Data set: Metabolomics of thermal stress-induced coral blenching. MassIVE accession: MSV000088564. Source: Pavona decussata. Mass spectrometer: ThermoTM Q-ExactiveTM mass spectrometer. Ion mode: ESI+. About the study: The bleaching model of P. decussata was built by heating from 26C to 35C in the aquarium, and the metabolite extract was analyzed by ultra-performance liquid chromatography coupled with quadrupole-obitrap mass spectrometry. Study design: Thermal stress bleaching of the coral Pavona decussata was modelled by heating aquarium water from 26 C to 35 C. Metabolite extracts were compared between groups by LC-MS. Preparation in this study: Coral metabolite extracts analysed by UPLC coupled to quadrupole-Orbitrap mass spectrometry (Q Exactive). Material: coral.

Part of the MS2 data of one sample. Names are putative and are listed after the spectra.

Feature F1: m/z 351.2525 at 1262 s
351.253;100 [C21H35O4+ (precursor)]
259.205;83 [C18H27O+ (C3H8O3 lost)]
241.195;49 [C18H25+ (C3H10O4 lost)]
175.148;31 [C13H19+ (C8H16O4 lost)]
161.132;47 [C12H17+ (C9H18O4 lost)]
159.117;14 [C12H15+ (C9H20O4 lost)]
147.117;22 [C11H15+]
135.117;14 [C10H15+]
133.101;14 [C10H13+]
121.101;14 [C9H13+]
Feature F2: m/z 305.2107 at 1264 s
305.213;34 [C19H29O3+ (precursor)]
201.127;29 [C14H17O+ (C5H12O2 lost)]
175.112;33 [C12H15O+ (C7H14O2 lost)]
157.101;29 [C12H13+ (C7H16O3 lost)]
137.060;100 [C8H9O2+ (C11H20O lost)]
111.117;36 [C8H15+ (C11H14O3 lost)]
109.065;41 [C7H9O+ (C12H20O2 lost)]
91.054;29 [C7H7+]
81.070;29 [C6H9+]
57.034;36 [C3H5O+]
Feature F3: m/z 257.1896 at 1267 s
257.190;100 [C18H25O+ (precursor)]
239.179;27 [C18H23+ (H2O lost)]
215.179;5 [C16H23+ (C2H2O lost)]
213.164;10 [C16H21+ (C2H4O lost)]
197.132;5 [C15H17+ (C3H8O lost)]
183.117;5 [C14H15+ (C4H10O lost)]
173.133;7 [C13H17+ (C5H8O lost)]
169.101;4 [C13H13+ (C5H12O lost)]
159.117;5 [C12H15+ (C6H10O lost)]
131.086;4 [C10H11+ (C8H14O lost)]

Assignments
F1 (351.2525): The ion is C21H35O4+.
F2 (305.2107): The ion is C19H29O3+.
F3 (257.1896): The ion is C18H25O+.
